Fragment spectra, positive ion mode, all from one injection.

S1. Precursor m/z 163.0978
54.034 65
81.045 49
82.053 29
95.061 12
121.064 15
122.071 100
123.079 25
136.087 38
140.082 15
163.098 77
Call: The ion is C8H11N4+. Retention time: 6.7 min.
Peak formulas, by exact mass: m/z 54.034 C3H4N+ (C5H7N3 lost); m/z 81.045 C4H5N2+ (C4H6N2 lost); m/z 95.061 C5H7N2+ (C3H4N2 lost); m/z 121.064 C6H7N3+•; m/z 122.071 C6H8N3+ (C2H3N lost); m/z 136.087 C7H10N3+ (HCN lost); m/z 163.098 C8H11N4+ (precursor)

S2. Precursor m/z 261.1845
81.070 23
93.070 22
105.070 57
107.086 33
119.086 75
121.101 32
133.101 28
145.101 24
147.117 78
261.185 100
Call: The ion is C17H25O2+. May be an in-source fragment. Retention time: 6.6 min.
Peak formulas, by exact mass: m/z 81.070 C6H9+ (C11H16O2 lost); m/z 93.070 C7H9+ (C10H16O2 lost); m/z 105.070 C8H9+ (C9H16O2 lost); m/z 107.086 C8H11+ (C9H14O2 lost); m/z 119.086 C9H11+ (C8H14O2 lost); m/z 261.185 C17H25O2+ (precursor)

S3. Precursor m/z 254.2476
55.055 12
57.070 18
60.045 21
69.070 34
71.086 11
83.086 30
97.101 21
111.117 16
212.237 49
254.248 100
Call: Likely formula C16H31NO ([M+H]+, ion C16H32NO+). Retention time: 7.7 min.
Peak formulas, by exact mass: m/z 55.055 C4H7+ (C12H25NO lost); m/z 57.070 C4H9+ (C12H23NO lost); m/z 60.045 C2H6NO+ (C14H26 lost); m/z 69.070 C5H9+ (C11H23NO lost); m/z 71.086 C5H11+ (C11H21NO lost); m/z 83.086 C6H11+ (C10H21NO lost); m/z 97.101 C7H13+ (C9H19NO lost); m/z 111.117 C8H15+ (C8H17NO lost); m/z 212.237 C14H30N+ (C2H2O lost); m/z 254.248 C16H32NO+ (precursor)

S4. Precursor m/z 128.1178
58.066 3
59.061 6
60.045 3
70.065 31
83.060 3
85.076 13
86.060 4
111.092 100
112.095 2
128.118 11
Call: The ion is C6H14N3+. Retention time: 6.6 min.
Peak formulas, by exact mass: m/z 59.061 C2H7N2+ (C4H7N lost); m/z 70.065 C4H8N+ (C2H6N2 lost); m/z 85.076 C4H9N2+ (C2H5N lost); m/z 111.092 C6H11N2+ (NH3 lost); m/z 128.118 C6H14N3+ (precursor)
Chance of each structure for C6H13N3 [M+H]+: 2-(2-methyl-4,5-dihydroimidazol-1-yl)ethanamine, CC1=NCCN1CCN (10%); something else (90%)

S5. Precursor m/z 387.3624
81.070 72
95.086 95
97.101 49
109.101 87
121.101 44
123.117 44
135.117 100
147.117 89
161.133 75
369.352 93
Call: Likely formula C27H46O ([M+H]+, ion C27H47O+). Likely class: Steroids and steroid derivatives. Retention time: 7.1 min.
Peak formulas, by exact mass: m/z 81.070 C6H9+; m/z 95.086 C7H11+; m/z 97.101 C7H13+; m/z 109.101 C8H13+; m/z 123.117 C9H15+; m/z 161.133 C12H17+; m/z 369.352 C27H45+ (H2O lost)
Chance of each structure for C27H46O [M+H]+: Cholestan-3-One, CC(C)CCCC(C)C1CCC2C3CCC4CC(=O)CCC4(C)C3CCC12C (15%); CC(C)CCCC(C)C1CCC2C3CCC4CC(O)CCC45CC35CCC12C (5%); something else (80%)

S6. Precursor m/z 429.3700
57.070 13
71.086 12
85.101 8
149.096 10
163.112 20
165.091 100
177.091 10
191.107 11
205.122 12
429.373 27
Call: The ion is C29H49O2+. Likely class: Prenol lipids. Retention time: 7.0 min.
Peak formulas, by exact mass: m/z 57.070 C4H9+; m/z 71.086 C5H11+; m/z 85.101 C6H13+; m/z 149.096 C10H13O+; m/z 163.112 C11H15O+; m/z 165.091 C10H13O2+; m/z 177.091 C11H13O2+; m/z 191.107 C12H15O2+; m/z 205.122 C13H17O2+; m/z 429.373 C29H49O2+ (precursor)
Chance of each structure: Cc1c(C)c2c(c(C)c1O)C=CC(C)(CCCC(C)CCCC(C)CCCC(C)C)O2 as [M+H]+ (12%); Tocopherylquinone, CC1=C(C)C(=O)C(CCC(C)(O)CCCC(C)CCCC(C)CCCC(C)C)=C(C)C1=O as [M+H-H2O]+ (9%); Cc1c(C)c2c(c(C)c1O)CCC(C)(CCCC(C)CCCC(C)CCCC(C)(C)O)O2 as [M+H-H2O]+ (4%); 13-hydroxy-alpha-tocopherol, Cc1c(C)c2c(c(C)c1O)CCC(C)(CCCC(C)CCCC(C)CCCC(C)CO)O2 as [M+H-H2O]+ (3%); something else (72%)

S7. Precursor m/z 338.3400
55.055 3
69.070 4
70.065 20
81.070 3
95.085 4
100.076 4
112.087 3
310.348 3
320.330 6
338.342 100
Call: Tentative composition C22H44NO+. Retention time: 6.8 min.
Peak formulas, by exact mass: m/z 55.055 C4H7+; m/z 69.070 C5H9+; m/z 70.065 C4H8N+; m/z 81.070 C6H9+; m/z 95.085 C7H11+; m/z 100.076 C5H10NO+; m/z 310.348 C21H44N+ (CO lost); m/z 320.330 C22H42N+ (H2O lost); m/z 338.342 C22H44NO+ (precursor)

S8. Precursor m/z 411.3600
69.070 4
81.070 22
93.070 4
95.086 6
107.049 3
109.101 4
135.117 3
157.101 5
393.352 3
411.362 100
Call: The ion is C29H47O+. Likely class: Steroids and steroid derivatives. Retention time: 6.5 min.
Peak formulas, by exact mass: m/z 69.070 C5H9+; m/z 81.070 C6H9+; m/z 93.070 C7H9+; m/z 95.086 C7H11+; m/z 107.049 C7H7O+; m/z 109.101 C8H13+; m/z 157.101 C12H13+; m/z 393.352 C29H45+ (H2O lost); m/z 411.362 C29H47O+ (precursor)

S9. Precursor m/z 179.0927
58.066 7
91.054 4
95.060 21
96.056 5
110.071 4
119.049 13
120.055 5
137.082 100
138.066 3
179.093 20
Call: The ion is C8H11N4O+. Retention time: 6.5 min.
Peak formulas, by exact mass: m/z 58.066 C3H8N+ (C5H3N3O lost); m/z 95.060 C5H7N2+ (C3H4N2O lost); m/z 96.056 C4H6N3+ (C4H5NO lost); m/z 110.071 C5H8N3+ (C3H3NO lost); m/z 137.082 C6H9N4+ (C2H2O lost); m/z 179.093 C8H11N4O+ (precursor)

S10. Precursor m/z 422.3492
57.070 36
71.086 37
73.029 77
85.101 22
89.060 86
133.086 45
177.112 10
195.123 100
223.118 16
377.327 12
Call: Likely formula C22H44O6 ([M+NH4]+, ion C22H48NO6+). Retention time: 5.7 min.
Peak formulas, by exact mass: m/z 57.070 C4H9+; m/z 71.086 C5H11+; m/z 73.029 C3H5O2+; m/z 85.101 C6H13+; m/z 195.123 C8H19O5+; m/z 223.118 C9H19O6+ (C13H29N lost); m/z 377.327 C21H45O5+ (CH3NO lost)
Chance of each structure for C22H44O6 [M+NH4]+: CCCCCCCCCCCCCOCCOCCOCCOCCOC=O (in silico) (20%); something else (80%)

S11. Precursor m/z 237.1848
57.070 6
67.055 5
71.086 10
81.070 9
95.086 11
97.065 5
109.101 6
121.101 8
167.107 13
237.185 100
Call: Likely formula C15H24O2 ([M+H]+, ion C15H25O2+). Retention time: 5.5 min.
Peak formulas, by exact mass: m/z 57.070 C4H9+ (C11H16O2 lost); m/z 67.055 C5H7+ (C10H18O2 lost); m/z 71.086 C5H11+ (C10H14O2 lost); m/z 81.070 C6H9+ (C9H16O2 lost); m/z 95.086 C7H11+ (C8H14O2 lost); m/z 97.065 C6H9O+ (C9H16O lost); m/z 109.101 C8H13+ (C7H12O2 lost); m/z 167.107 C10H15O2+ (C5H10 lost); m/z 237.185 C15H25O2+ (precursor)

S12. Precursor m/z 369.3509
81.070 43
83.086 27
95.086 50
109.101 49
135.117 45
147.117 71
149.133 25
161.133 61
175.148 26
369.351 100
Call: The ion is C27H45+. Retention time: 7.4 min.
Peak formulas, by exact mass: m/z 81.070 C6H9+; m/z 83.086 C6H11+; m/z 95.086 C7H11+; m/z 109.101 C8H13+; m/z 149.133 C11H17+; m/z 161.133 C12H17+; m/z 175.148 C13H19+ (C14H26 lost); m/z 369.351 C27H45+ (precursor)

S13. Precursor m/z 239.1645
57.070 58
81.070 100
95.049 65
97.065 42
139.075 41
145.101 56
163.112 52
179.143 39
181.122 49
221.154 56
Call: The ion is C14H23O3+. Retention time: 6.4 min.
Peak formulas, by exact mass: m/z 57.070 C4H9+ (C10H14O3 lost); m/z 81.070 C6H9+ (C8H14O3 lost); m/z 95.049 C6H7O+ (C8H16O2 lost); m/z 97.065 C6H9O+ (C8H14O2 lost); m/z 139.075 C8H11O2+ (C6H12O lost); m/z 163.112 C11H15O+ (C3H8O2 lost); m/z 179.143 C12H19O+ (C2H4O2 lost); m/z 181.122 C11H17O2+ (C3H6O lost); m/z 221.154 C14H21O2+ (H2O lost)

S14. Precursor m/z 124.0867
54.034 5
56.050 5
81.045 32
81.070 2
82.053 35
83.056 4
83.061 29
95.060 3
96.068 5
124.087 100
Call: The ion is C6H10N3+. Retention time: 6.2 min.
Peak formulas, by exact mass: m/z 54.034 C3H4N+ (C3H6N2 lost); m/z 56.050 C3H6N+ (C3H4N2 lost); m/z 81.045 C4H5N2+ (C2H5N lost); m/z 83.061 C4H7N2+ (C2H3N lost); m/z 95.060 C5H7N2+ (CH3N lost); m/z 124.087 C6H10N3+ (precursor)

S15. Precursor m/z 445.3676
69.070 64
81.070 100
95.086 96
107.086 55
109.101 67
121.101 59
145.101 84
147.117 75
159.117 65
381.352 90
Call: Level 3: related to the [M+H-H2O]+ ion of cholestan-6-oxo-3,5-diol (LMST01010126), CC(C)CCCC(C)C1CCC2C3CC(=O)C4(O)CC(O)CCC4(C)C3CCC12C, with +C2H4O (+44.0262 Da). That gives C29H49O3+. Treat the relationship as a lead only. Retention time: 6.1 min.
Peak formulas, by exact mass: m/z 69.070 C5H9+; m/z 81.070 C6H9+; m/z 95.086 C7H11+; m/z 107.086 C8H11+; m/z 109.101 C8H13+; m/z 159.117 C12H15+

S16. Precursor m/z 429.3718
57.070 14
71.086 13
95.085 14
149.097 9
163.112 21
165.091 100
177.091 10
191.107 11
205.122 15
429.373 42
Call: The ion is C29H49O2+. Likely class: Prenol lipids. Retention time: 6.5 min.
Peak formulas, by exact mass: m/z 57.070 C4H9+; m/z 71.086 C5H11+; m/z 95.085 C7H11+; m/z 149.097 C10H13O+; m/z 163.112 C11H15O+; m/z 165.091 C10H13O2+; m/z 177.091 C11H13O2+; m/z 191.107 C12H15O2+; m/z 205.122 C13H17O2+; m/z 429.373 C29H49O2+ (precursor)

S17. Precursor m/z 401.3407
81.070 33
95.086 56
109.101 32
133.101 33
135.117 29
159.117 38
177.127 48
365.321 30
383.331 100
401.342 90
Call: The ion is C27H45O2+. Retention time: 5.9 min.
Peak formulas, by exact mass: m/z 81.070 C6H9+; m/z 95.086 C7H11+; m/z 109.101 C8H13+; m/z 159.117 C12H15+; m/z 177.127 C12H17O+; m/z 365.321 C27H41+ (2 H2O lost); m/z 383.331 C27H43O+ (H2O lost); m/z 401.342 C27H45O2+ (precursor)

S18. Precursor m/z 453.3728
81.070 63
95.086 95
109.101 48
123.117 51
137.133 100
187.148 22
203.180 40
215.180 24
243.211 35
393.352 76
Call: The ion is C31H49O2+. Retention time: 6.4 min.
Peak formulas, by exact mass: m/z 81.070 C6H9+; m/z 95.086 C7H11+; m/z 109.101 C8H13+; m/z 123.117 C9H15+; m/z 137.133 C10H17+; m/z 187.148 C14H19+; m/z 203.180 C15H23+; m/z 215.180 C16H23+; m/z 243.211 C18H27+; m/z 393.352 C29H45+ (C2H4O2 lost)

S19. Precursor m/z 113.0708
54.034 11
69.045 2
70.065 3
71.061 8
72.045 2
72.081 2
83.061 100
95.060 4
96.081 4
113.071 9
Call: The ion is C5H9N2O+. Retention time: 6.3 min.
Peak formulas, by exact mass: m/z 54.034 C3H4N+ (C2H5NO lost); m/z 71.061 C3H7N2+ (C2H2O lost); m/z 83.061 C4H7N2+ (CH2O lost); m/z 95.060 C5H7N2+ (H2O lost); m/z 113.071 C5H9N2O+ (precursor)
Chance of each structure for C5H8N2O [M+H]+: 2H-pyrimidin-1-ylmethanol, OCN1C=CC=NC1 (24%); N#CCCN1COC1 (in silico) (3%); something else (73%)

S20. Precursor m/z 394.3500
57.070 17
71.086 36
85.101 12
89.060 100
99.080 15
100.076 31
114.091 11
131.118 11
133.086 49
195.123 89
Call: The ion is C21H48NO5+. Likely class: Organooxygen compounds. Retention time: 5.6 min.
Peak formulas, by exact mass: m/z 57.070 C4H9+; m/z 71.086 C5H11+; m/z 85.101 C6H13+; m/z 99.080 C6H11O+; m/z 195.123 C8H19O5+ (C13H29N lost)

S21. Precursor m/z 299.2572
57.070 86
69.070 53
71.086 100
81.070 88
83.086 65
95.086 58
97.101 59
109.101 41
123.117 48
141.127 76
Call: Likely formula C18H34O3 ([M+H]+, ion C18H35O3+). Likely class: Fatty Acyls. Retention time: 5.5 min.
Peak formulas, by exact mass: m/z 57.070 C4H9+; m/z 69.070 C5H9+; m/z 71.086 C5H11+; m/z 81.070 C6H9+; m/z 83.086 C6H11+; m/z 95.086 C7H11+; m/z 97.101 C7H13+; m/z 109.101 C8H13+ (C10H22O3 lost); m/z 123.117 C9H15+ (C9H20O3 lost); m/z 141.127 C9H17O+ (C9H18O2 lost)
Chance of each structure for C18H34O3 [M+H]+: 9-Oxooctadecanoic acid, CCCCCCCCCC(=O)CCCCCCCC(=O)O (46%); 10-Oxooctadecanoic acid, CCCCCCCCC(=O)CCCCCCCCC(=O)O (5%); FA 18:1+1O, CCCCCCCCC1OC1CCCCCCCC(=O)O (4%); something else (45%)

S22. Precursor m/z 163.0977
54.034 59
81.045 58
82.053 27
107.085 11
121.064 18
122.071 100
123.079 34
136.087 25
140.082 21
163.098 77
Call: The ion is C8H11N4+. Retention time: 6.3 min.
Peak formulas, by exact mass: m/z 54.034 C3H4N+ (C5H7N3 lost); m/z 81.045 C4H5N2+ (C4H6N2 lost); m/z 121.064 C6H7N3+•; m/z 122.071 C6H8N3+ (C2H3N lost); m/z 136.087 C7H10N3+ (HCN lost); m/z 163.098 C8H11N4+ (precursor)

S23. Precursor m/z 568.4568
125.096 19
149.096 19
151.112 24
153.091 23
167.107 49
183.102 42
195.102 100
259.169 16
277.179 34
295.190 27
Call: Likely formula C33H58O6 ([M+NH4]+, ion C33H62NO6+). Retention time: 6.2 min.
Peak formulas, by exact mass: m/z 149.096 C10H13O+; m/z 151.112 C10H15O+; m/z 153.091 C9H13O2+; m/z 167.107 C10H15O2+; m/z 183.102 C10H15O3+; m/z 195.102 C11H15O3+; m/z 259.169 C17H23O2+; m/z 277.179 C17H25O3+; m/z 295.190 C17H27O4+

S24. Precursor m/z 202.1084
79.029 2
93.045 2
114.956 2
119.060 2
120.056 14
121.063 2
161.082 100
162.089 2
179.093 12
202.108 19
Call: The ion is C10H12N5+. Retention time: 6.8 min.
Peak formulas, by exact mass: m/z 120.056 C6H6N3+ (C4H6N2 lost); m/z 161.082 C8H9N4+ (C2H3N lost); m/z 202.108 C10H12N5+ (precursor)

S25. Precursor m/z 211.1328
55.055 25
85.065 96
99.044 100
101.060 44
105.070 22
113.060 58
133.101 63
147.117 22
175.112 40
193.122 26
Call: The ion is C12H19O3+. Retention time: 5.6 min.
Peak formulas, by exact mass: m/z 55.055 C4H7+ (C8H12O3 lost); m/z 85.065 C5H9O+ (C7H10O2 lost); m/z 99.044 C5H7O2+ (C7H12O lost); m/z 101.060 C5H9O2+ (C7H10O lost); m/z 105.070 C8H9+ (C4H10O3 lost); m/z 113.060 C6H9O2+ (C6H10O lost); m/z 175.112 C12H15O+ (2 H2O lost); m/z 193.122 C12H17O2+ (H2O lost)

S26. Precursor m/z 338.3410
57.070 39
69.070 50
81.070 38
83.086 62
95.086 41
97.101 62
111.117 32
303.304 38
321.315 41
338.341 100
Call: The ion is C22H44NO+. Likely class: Fatty Acyls. Retention time: 6.2 min.
Peak formulas, by exact mass: m/z 57.070 C4H9+; m/z 69.070 C5H9+; m/z 81.070 C6H9+; m/z 83.086 C6H11+; m/z 95.086 C7H11+; m/z 97.101 C7H13+; m/z 111.117 C8H15+; m/z 303.304 C22H39+ (H2O + NH3 lost); m/z 321.315 C22H41O+ (NH3 lost); m/z 338.341 C22H44NO+ (precursor)

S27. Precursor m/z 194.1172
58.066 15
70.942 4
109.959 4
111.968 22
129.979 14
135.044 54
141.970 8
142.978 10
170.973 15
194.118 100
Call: The ion is C11H16NO2+. Retention time: 7.9 min.
Peak formulas, by exact mass: m/z 58.066 C3H8N+ (C8H8O2 lost); m/z 135.044 C8H7O2+ (C3H9N lost); m/z 194.118 C11H16NO2+ (precursor)
Chance of each structure: 4-[2-(methylamino)propyl]benzoic acid, CNC(C)Cc1ccc(C(=O)O)cc1 as [M+H]+ (6%); 3,4-Methylenedioxy-N-methylamphetamine (MDMA), CNC(C)Cc1ccc2c(c1)OCO2 as [M+H]+ (6%); (4-carboxyphenyl)methyl-trimethylazanium, C[N+](C)(C)Cc1ccc(C(=O)O)cc1 as [M]+ (5%); something else (83%)

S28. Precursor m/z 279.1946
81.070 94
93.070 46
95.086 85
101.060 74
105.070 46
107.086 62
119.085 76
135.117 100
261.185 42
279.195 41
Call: The ion is C17H27O3+. Retention time: 7.3 min.
Peak formulas, by exact mass: m/z 81.070 C6H9+ (C11H18O3 lost); m/z 93.070 C7H9+ (C10H18O3 lost); m/z 95.086 C7H11+ (C10H16O3 lost); m/z 101.060 C5H9O2+ (C12H18O lost); m/z 105.070 C8H9+ (C9H18O3 lost); m/z 107.086 C8H11+ (C9H16O3 lost); m/z 119.085 C9H11+ (C8H16O3 lost); m/z 261.185 C17H25O2+ (H2O lost); m/z 279.195 C17H27O3+ (precursor)

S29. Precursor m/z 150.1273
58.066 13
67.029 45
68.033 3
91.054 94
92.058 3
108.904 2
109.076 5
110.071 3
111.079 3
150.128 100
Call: The ion is C10H16N+. Likely class: Benzene and substituted derivatives. Retention time: 7.6 min.
Peak formulas, by exact mass: m/z 58.066 C3H8N+ (C7H8 lost); m/z 91.054 C7H7+ (C3H9N lost); m/z 150.128 C10H16N+ (precursor)

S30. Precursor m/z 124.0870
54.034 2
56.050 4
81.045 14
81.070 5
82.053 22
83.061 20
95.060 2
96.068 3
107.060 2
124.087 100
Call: The ion is C6H10N3+. Retention time: 5.8 min.
Peak formulas, by exact mass: m/z 54.034 C3H4N+ (C3H6N2 lost); m/z 56.050 C3H6N+ (C3H4N2 lost); m/z 81.045 C4H5N2+ (C2H5N lost); m/z 83.061 C4H7N2+ (C2H3N lost); m/z 95.060 C5H7N2+ (CH3N lost); m/z 107.060 C6H7N2+ (NH3 lost); m/z 124.087 C6H10N3+ (precursor)

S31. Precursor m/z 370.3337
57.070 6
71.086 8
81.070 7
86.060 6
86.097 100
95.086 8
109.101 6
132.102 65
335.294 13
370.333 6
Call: The ion is C22H44NO3+. Retention time: 5.7 min.
Peak formulas, by exact mass: m/z 57.070 C4H9+; m/z 71.086 C5H11+; m/z 81.070 C6H9+; m/z 86.060 C4H8NO+; m/z 86.097 C5H12N+; m/z 95.086 C7H11+; m/z 109.101 C8H13+; m/z 132.102 C6H14NO2+; m/z 335.294 C22H39O2+ (H2O + NH3 lost); m/z 370.333 C22H44NO3+ (precursor)

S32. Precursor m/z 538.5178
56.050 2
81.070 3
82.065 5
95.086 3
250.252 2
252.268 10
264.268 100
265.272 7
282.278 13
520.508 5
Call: Cer 18:1;O2/16:0, C34H67NO3, [M+H]+; ceramide by its class-specific fragments. Retention time: 7.6 min.
Peak formulas, by exact mass: m/z 82.065 C5H8N+; m/z 252.268 C17H34N+; m/z 264.268 C18H34N+; m/z 282.278 C18H36NO+; m/z 520.508 C34H66NO2+ (H2O lost)

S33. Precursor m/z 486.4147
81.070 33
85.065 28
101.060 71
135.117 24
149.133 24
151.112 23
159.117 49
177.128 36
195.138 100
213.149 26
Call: Likely formula C28H52O5 ([M+NH4]+, ion C28H56NO5+). Retention time: 6.1 min.
Peak formulas, by exact mass: m/z 81.070 C6H9+; m/z 85.065 C5H9O+; m/z 101.060 C5H9O2+; m/z 149.133 C11H17+; m/z 151.112 C10H15O+; m/z 159.117 C12H15+; m/z 177.128 C12H17O+; m/z 195.138 C12H19O2+; m/z 213.149 C12H21O3+

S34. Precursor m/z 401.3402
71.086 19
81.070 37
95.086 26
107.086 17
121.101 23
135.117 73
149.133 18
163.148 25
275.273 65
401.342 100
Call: The ion is C27H45O2+. Retention time: 6.2 min.
Peak formulas, by exact mass: m/z 71.086 C5H11+; m/z 81.070 C6H9+; m/z 95.086 C7H11+; m/z 107.086 C8H11+; m/z 149.133 C11H17+; m/z 163.148 C12H19+; m/z 275.273 C20H35+ (C7H10O2 lost); m/z 401.342 C27H45O2+ (precursor)

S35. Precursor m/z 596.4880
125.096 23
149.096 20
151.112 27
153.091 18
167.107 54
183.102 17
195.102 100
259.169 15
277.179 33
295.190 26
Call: Likely formula C35H62O6 ([M+NH4]+, ion C35H66NO6+). Retention time: 6.6 min.
Peak formulas, by exact mass: m/z 149.096 C10H13O+; m/z 151.112 C10H15O+; m/z 153.091 C9H13O2+; m/z 167.107 C10H15O2+; m/z 183.102 C10H15O3+; m/z 195.102 C11H15O3+; m/z 259.169 C17H23O2+; m/z 277.179 C17H25O3+; m/z 295.190 C17H27O4+

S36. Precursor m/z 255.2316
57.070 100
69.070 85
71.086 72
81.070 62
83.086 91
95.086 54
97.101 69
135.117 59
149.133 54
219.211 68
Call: The ion is C16H31O2+. Retention time: 5.6 min.
Peak formulas, by exact mass: m/z 57.070 C4H9+ (C12H22O2 lost); m/z 69.070 C5H9+ (C11H22O2 lost); m/z 71.086 C5H11+ (C11H20O2 lost); m/z 81.070 C6H9+ (C10H22O2 lost); m/z 83.086 C6H11+ (C10H20O2 lost); m/z 95.086 C7H11+ (C9H20O2 lost); m/z 97.101 C7H13+ (C9H18O2 lost); m/z 219.211 C16H27+ (2 H2O lost)

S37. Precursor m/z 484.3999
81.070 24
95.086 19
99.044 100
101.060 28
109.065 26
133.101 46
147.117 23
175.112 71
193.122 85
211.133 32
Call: Likely formula C28H50O5 ([M+NH4]+, ion C28H54NO5+). Retention time: 5.9 min.
Peak formulas, by exact mass: m/z 81.070 C6H9+; m/z 95.086 C7H11+; m/z 99.044 C5H7O2+; m/z 101.060 C5H9O2+; m/z 109.065 C7H9O+; m/z 175.112 C12H15O+; m/z 193.122 C12H17O2+; m/z 211.133 C12H19O3+

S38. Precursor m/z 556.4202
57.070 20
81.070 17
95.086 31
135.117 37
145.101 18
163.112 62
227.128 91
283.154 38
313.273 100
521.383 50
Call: Likely formula C31H54O7 ([M+NH4]+, ion C31H58NO7+). Likely class: Glycerolipids. Retention time: 5.9 min.
Peak formulas, by exact mass: m/z 57.070 C4H9+; m/z 81.070 C6H9+; m/z 95.086 C7H11+; m/z 163.112 C11H15O+; m/z 227.128 C12H19O4+; m/z 283.154 C15H23O5+; m/z 313.273 C19H37O3+; m/z 521.383 C31H53O6+ (H2O + NH3 lost)

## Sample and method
Species: Homo sapiens
MS platform: Q Exactive
Sample: material: feces; method: C18 positive ESI, Q Exactive; clinical group: healthy; extract: ethanol-water (9:1)
Data set: Amerindians UrbanizationGradient
Accession: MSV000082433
